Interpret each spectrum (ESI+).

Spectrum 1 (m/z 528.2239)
85.0293 → 2
107.0497 → 34 <C7H7O+>
108.0531 → 3
179.0859 → 2
197.0967 → 11 <C14H13O+>
207.0803 → 5
225.0914 → 3
243.1022 → 29 <C15H15O3+>
244.1055 → 5
255.1022 → 100 <C16H15O3+>
256.1056 → 18
349.1445 → 18 <C22H21O4+>
350.1478 → 5
Annotation?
Likely formula C28H30O9 ([M+NH4]+, ion C28H34NO9+). RT 17.2 min.

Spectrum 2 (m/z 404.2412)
74.0607 → 6 <C3H8NO+>
81.0705 → 2
95.0862 → 1
102.0556 → 4 <C4H8NO2+>
105.0692 → 1
112.0373 → 2
120.0660 → 8 <C4H10NO3+>
137.0598 → 2
297.1831 → 4 <C18H26NaO2+>
298.1851 → 1
315.1938 → 11 <C18H28NaO3+ (loss of C3H7NO2)>
316.1986 → 1
333.2047 → 2
368.2810 → 4
386.2316 → 51 <C21H33NNaO4+ (loss of H2O)>
387.2339 → 10
390.3210 → 1
404.2420 → 100 <precursor>
Annotation?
Likely formula C21H35NO5 ([M+Na]+, ion C21H35NNaO5+). RT 17.2 min.

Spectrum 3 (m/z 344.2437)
55.0552 → 12 <C4H7+>
67.0553 → 52 <C5H7+>
69.0342 → 13 <C4H5O+>
69.0708 → 46 <C5H9+>
71.0499 → 23 <C4H7O+>
79.0549 → 35 <C6H7+>
81.0341 → 24 <C5H5O+>
81.0706 → 55 <C6H9+>
83.0862 → 23 <C6H11+>
89.0605 → 64
91.0546 → 34 <C7H7+>
93.0703 → 39 <C7H9+>
95.0497 → 38 <C6H7O+>
95.0860 → 51 <C7H11+>
97.0654 → 81 <C6H9O+>
105.0704 → 30 <C8H9+>
107.0860 → 38 <C8H11+>
109.0651 → 26 <C7H9O+>
109.1018 → 23 <C8H13+>
115.0756 → 33 <C6H11O2+>
117.0701 → 24 <C9H9+>
119.0864 → 24 <C9H11+>
121.1016 → 24 <C9H13+>
123.0808 → 11 <C8H11O+>
125.0967 → 25 <C8H13O+>
131.0860 → 14 <C10H11+>
133.0862 → 36
135.0809 → 11 <C9H11O+>
273.1848 → 40
291.1967 → 76 <C18H27O3+ (loss of 2 H2O + NH3)>
292.2010 → 22
309.2069 → 100 <C18H29O4+ (loss of H2O + NH3)>
310.2102 → 30
326.2317 → 27
327.1993 → 78
344.2388 → 11
Best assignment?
Likely formula C18H30O5 ([M+NH4]+, ion C18H34NO5+). RT 17.2 min.

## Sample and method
Species: Cyrtopodium glutiniferum
Instrument: Q Exactive Plus
Preparation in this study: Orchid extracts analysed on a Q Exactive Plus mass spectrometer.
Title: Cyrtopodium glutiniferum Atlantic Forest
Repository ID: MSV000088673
